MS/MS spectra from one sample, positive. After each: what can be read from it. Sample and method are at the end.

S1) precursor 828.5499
{146.9818, 1}; {184.0732, 1}; {623.5018, 2}; {645.4847, 16}; {769.4781, 18} = C43H71NaO8P+ (C3H9N lost); {770.5707, 1}; {806.5667, 1}; {807.5764, 1}; {828.5516, 100} = C46H80NNaO8P+ precursor
Which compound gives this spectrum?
C46H80NNaO8P+; most likely C46H80NO8P as [M+Na]+. No structure assigned. It comes off at 378 s.

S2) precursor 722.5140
{184.0726, 9} = C5H15NO4P+; {185.0792, 2}; {186.0764, 3}; {201.1711, 1}; {359.2589, 28} = C23H35O3+; {361.2751, 2} = C23H37O3+; {364.2607, 18} = C18H39NO4P+; {482.2729, 2}; {581.4955, 9} = C39H65O3+; {722.5099, 100} = C41H73NO7P+ precursor
Which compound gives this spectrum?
The ion is C41H73NO7P+. It comes off at 382 s.

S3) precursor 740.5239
{313.2738, 11} = C19H37O3+; {599.5038, 100} = C39H67O4+; {740.5239, 62} = C41H75NO8P+ precursor
Which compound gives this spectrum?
The ion is C41H75NO8P+. It comes off at 384 s.

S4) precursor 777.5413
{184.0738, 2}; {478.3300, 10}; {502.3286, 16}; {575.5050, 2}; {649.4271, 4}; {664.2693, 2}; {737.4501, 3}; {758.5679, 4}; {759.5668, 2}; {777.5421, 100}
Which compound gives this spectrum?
No confident match or formula. It comes off at 388 s.

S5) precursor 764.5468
{184.0737, 4}; {579.5334, 100} = C37H71O4+; {623.5031, 16} = C34H72O7P+; {764.5424, 87} = C40H79NO10P+ precursor
Best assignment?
PS 34:0, C40H78NO10P, [M+H]+; phosphatidylserine by its class-specific fragments. It comes off at 392 s.

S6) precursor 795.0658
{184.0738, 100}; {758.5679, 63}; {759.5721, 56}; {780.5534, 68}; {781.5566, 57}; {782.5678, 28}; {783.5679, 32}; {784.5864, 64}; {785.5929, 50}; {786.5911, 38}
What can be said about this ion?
Not annotated. It comes off at 393 s.

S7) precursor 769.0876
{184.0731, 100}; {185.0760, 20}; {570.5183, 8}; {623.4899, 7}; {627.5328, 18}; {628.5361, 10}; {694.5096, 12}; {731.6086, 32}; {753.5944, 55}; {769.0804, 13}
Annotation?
No annotation. It comes off at 402 s.

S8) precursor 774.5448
{184.0731, 50} = C5H15NO4P+; {185.0763, 12}; {186.0774, 5}; {292.2999, 3}; {385.2735, 100}; {390.2768, 52} = C20H41NO4P+; {464.3090, 2}; {508.2827, 7} = C27H43NO6P+; {633.5235, 33}; {756.5331, 4} = C45H75NO6P+ (H2O lost)
Best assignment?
The ion is C45H77NO7P+. Likely class: Glycerophospholipids. It comes off at 403 s.

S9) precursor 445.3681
{139.0759, 12} = C8H11O2+; {165.0922, 3} = C10H13O2+; {193.0869, 4} = C11H13O3+; {203.1090, 3}; {289.2895, 9} = C21H37+; {307.2996, 14} = C21H39O+; {385.2842, 6}; {417.3756, 8} = C28H49O2+ (CO lost); {427.3540, 7}; {445.3705, 100} = C29H49O3+ precursor
Which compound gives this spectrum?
The ion is C29H49O3+. It comes off at 405 s.

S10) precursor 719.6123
{184.0737, 100} = C5H15NO4P+; {185.0769, 16}; {577.5218, 4}; {578.5211, 67}
Identity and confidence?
Lipid SM 35:0;O2 (C40H83N2O6P, [M+H]+); chains and positions are not fixed. It comes off at 408 s.

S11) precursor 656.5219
{267.2143, 11}; {285.2218, 12} = C20H29O+; {309.0489, 9}; {335.2604, 17} = C21H35O3+; {337.2745, 71} = C21H37O3+; {339.2903, 8} = C21H39O3+; {591.3728, 13}; {621.4897, 100} = C41H65O4+ (H2O + NH3 lost); {639.5014, 68} = C41H67O5+ (NH3 lost); {656.5248, 96} = C41H70NO5+ precursor
Best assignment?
DG 18:2_20:5, C41H66O5, [M+NH4]+; diacylglycerol by its class-specific fragments. It comes off at 412 s.

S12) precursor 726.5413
{292.2995, 2} = C20H38N+; {337.2753, 50} = C21H37O3+; {339.2893, 2}; {390.2785, 26}; {460.2872, 3}; {585.5256, 34} = C39H69O3+; {708.5319, 2}; {726.5450, 100} = C41H77NO7P+ precursor
Which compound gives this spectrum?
Lipid PE O-36:4 (C41H76NO7P, [M+H]+); chains and positions are not fixed. It comes off at 412 s.

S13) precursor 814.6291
{184.0740, 100} = C5H15NO4P+; {185.0769, 42}; {186.0778, 21}; {629.5476, 12} = C41H73O4+; {631.5204, 16}; {651.5591, 10}; {673.5205, 68} = C38H74O7P+; {755.5012, 43}; {760.5804, 10} = C46H81O6P+•; {771.4967, 27}
Annotation?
Level 3: PC 38:2 | C46H88NO8P | [M+H]+. Sum composition; the individual chains are not resolved. It comes off at 414 s.

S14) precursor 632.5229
{243.2157, 2}; {261.2202, 3}; {263.2369, 3}; {335.2602, 24} = C21H35O3+; {337.2750, 35} = C21H37O3+; {339.2958, 4}; {597.4889, 100} = C39H65O4+ (H2O + NH3 lost); {615.4993, 60} = C39H67O5+ (NH3 lost); {632.5263, 58} = C39H70NO5+ precursor
What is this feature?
diacylglycerol; DG 18:2_18:3; C39H66O5; [M+NH4]+. It comes off at 415 s.

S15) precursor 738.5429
{203.1773, 2}; {269.2225, 1}; {280.3001, 1} = C19H38N+; {293.2822, 2}; {361.2744, 31} = C23H37O3+; {378.2764, 19} = C19H41NO4P+; {484.2838, 3} = C25H43NO6P+; {597.5231, 10} = C40H69O3+; {720.5230, 1}; {738.5421, 100} = C42H77NO7P+ precursor
Identity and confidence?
C42H77NO7P+; most likely C42H76NO7P as [M+H]+. No structure assigned. It comes off at 418 s.

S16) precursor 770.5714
{184.0733, 20} = C5H15NO4P+; {629.5513, 100} = C41H73O4+
What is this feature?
The ion is C43H81NO8P+. It comes off at 435 s.

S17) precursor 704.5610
{184.0732, 15} = C5H15NO4P+; {185.0766, 3}; {563.5398, 71} = C37H71O3+; {704.5646, 100} = C39H79NO7P+ precursor
What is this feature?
The ion is C39H79NO7P+. Likely class: Glycerophospholipids. It comes off at 438 s.

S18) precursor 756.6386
{184.0735, 15} = C9H12O4+•; {236.2376, 18} = C16H30N+; {264.2688, 8} = C18H34N+; {558.5607, 11} = C38H72NO+; {576.5739, 46} = C38H74NO2+; {594.5843, 7} = C38H76NO3+; {613.5602, 5} = C41H73O3+; {614.5583, 6}; {615.5635, 44}; {738.6248, 100} = C44H84NO7+ (H2O lost)
Identity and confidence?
C44H86NO8+; most likely C44H85NO8 as [M+H]+. No structure assigned. It comes off at 443 s.

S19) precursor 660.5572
{95.0853, 4}; {271.2395, 3}; {337.2714, 22}; {339.2849, 19}; {361.2705, 7}; {363.2904, 14} = C23H39O3+; {625.5208, 100} = C41H69O4+ (H2O + NH3 lost); {625.5675, 4}; {643.5299, 67} = C41H71O5+ (NH3 lost); {660.5583, 79} = C41H74NO5+ precursor
Best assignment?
DG 18:2_20:3, C41H70O5, [M+NH4]+; diacylglycerol by its class-specific fragments. It comes off at 450 s.

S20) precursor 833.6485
{650.5842, 12}; {774.5776, 20} = C44H82NNaO6P+ (C3H9N lost); {775.6114, 1}; {833.6502, 100} = C47H91N2NaO6P+ precursor
Annotation?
Lipid SM 42:3;O2 (C47H91N2O6P, [M+Na]+); chains and positions are not fixed. It comes off at 451 s.

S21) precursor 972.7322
{264.2692, 17} = C18H34N+; {600.6102, 2} = C41H78NO+; {612.6089, 13} = C42H78NO+; {630.6193, 94} = C42H80NO2+; {648.6302, 15}; {792.6743, 4} = C48H90NO7+; {954.7241, 100} = C54H100NO12+ (H2O lost); {972.7349, 91} = C54H102NO13+ precursor
Which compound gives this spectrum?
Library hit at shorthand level: Hex2Cer 18:1;O2/24:1 | C54H101NO13 | [M+H]+. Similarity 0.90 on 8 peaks. It comes off at 456 s.

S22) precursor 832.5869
{184.0735, 23}; {185.0767, 3}; {627.5352, 1}; {649.5179, 9}; {652.6249, 3} = C41H82NO4+; {670.6381, 6}; {773.5065, 14} = C43H75NaO8P+ (C3H9N lost); {773.6544, 1}; {774.6545, 22}; {832.5855, 100} = C46H84NNaO8P+ precursor
What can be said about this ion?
The ion is C46H84NNaO8P+. It comes off at 464 s.

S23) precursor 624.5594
{325.2715, 7}; {327.2895, 12} = C20H39O3+; {337.2751, 10} = C21H37O3+; {339.2896, 8} = C21H39O3+; {589.5172, 100} = C38H69O4+ (H2O + NH3 lost); {607.5237, 3}; {624.5555, 28} = C38H74NO5+ precursor
Which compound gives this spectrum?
C38H74NO5+; most likely C38H70O5 as [M+NH4]+. No structure assigned. It comes off at 471 s.

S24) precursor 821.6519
{184.0727, 1}; {638.5854, 12}; {762.5773, 22} = C43H82NNaO6P+ (C3H9N lost); {763.6074, 3}; {821.6497, 100} = C46H91N2NaO6P+ precursor
Identity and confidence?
C46H91N2NaO6P+; most likely C46H91N2O6P as [M+Na]+. No structure assigned. It comes off at 474 s.

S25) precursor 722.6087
{189.1640, 3}; {301.2139, 8}; {319.2259, 4}; {368.1740, 3}; {369.3521, 100} = C27H45+; {581.5479, 4}; {587.4822, 4}; {669.5629, 26} = C47H73O2+ (2 H2O + NH3 lost); {687.5756, 14} = C47H75O3+ (H2O + NH3 lost); {722.5984, 33}
What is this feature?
Lipid CE 20:4;O2 (C47H76O4, [M+NH4]+); chains and positions are not fixed. It comes off at 476 s.

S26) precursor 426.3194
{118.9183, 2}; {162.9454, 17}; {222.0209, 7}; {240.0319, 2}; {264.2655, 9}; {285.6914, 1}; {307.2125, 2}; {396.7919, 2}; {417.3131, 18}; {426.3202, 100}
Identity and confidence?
No annotation. It comes off at 480 s.

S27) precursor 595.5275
{236.2372, 16}; {237.2398, 14}; {254.2457, 6}; {264.2744, 3}; {313.2756, 17} = C19H37O3+; {339.2907, 12} = C21H39O3+; {559.5571, 5}; {577.5201, 100} = C37H69O4+ (H2O lost); {577.5708, 76}; {595.5330, 7} = C37H71O5+ precursor
Annotation?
C37H71O5+; most likely C37H70O5 as [M+H]+. No structure assigned. It comes off at 480 s.

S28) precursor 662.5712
{203.1440, 4}; {203.1800, 5} = C15H23+; {269.2286, 7} = C20H29+; {287.2362, 17} = C20H31O+; {339.2852, 5}; {341.3052, 82} = C21H41O3+; {361.2729, 12} = C23H37O3+; {627.5359, 100} = C41H71O4+ (H2O + NH3 lost); {645.5454, 60} = C41H73O5+ (NH3 lost); {662.5763, 87} = C41H76NO5+ precursor
Identity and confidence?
Head-group and chain ions give diacylglycerol: DG 18:0_20:4, C41H72O5, [M+NH4]+. It comes off at 486 s.

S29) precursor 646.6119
{250.2562, 2}; {262.2537, 19} = C18H32N+; {264.2686, 22} = C18H34N+; {280.2633, 2}; {282.2786, 3}; {598.5888, 2}; {610.5895, 10} = C42H76NO+ (2 H2O lost); {628.6035, 100} = C42H78NO2+ (H2O lost); {646.6126, 27} = C42H80NO3+ precursor
Which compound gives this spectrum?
C42H80NO3+; most likely C42H79NO3 as [M+H]+. No structure assigned. It comes off at 489 s.

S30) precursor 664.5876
{264.2683, 2}; {337.2740, 7} = C21H37O3+; {339.2900, 10} = C21H39O3+; {365.3060, 9} = C23H41O3+; {367.3203, 9} = C23H43O3+; {628.6079, 3}; {629.5500, 100} = C41H73O4+ (H2O + NH3 lost); {646.6112, 9}; {647.5595, 12} = C41H75O5+ (NH3 lost); {664.5852, 45} = C41H78NO5+ precursor
Annotation?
Best ion formula, uncertain: C41H78NO5+. It comes off at 489 s.

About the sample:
Study design: Mice fed a 5% ethanol diet for 10 days were injected with adenovirus expressing shRNA against Bmal1 or a control shRNA (Lacz) to test how Bmal1 knockdown affects liver metabolism. Liver tissue from each group was pooled. Pooled plasma, lipid standards and pooled experiment samples served as QC and standards.
Sample: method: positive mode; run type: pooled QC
Dataset: Metabolomics Workbench ST000674 - GNPS - Bmal1-ethanol based diet and liver injury
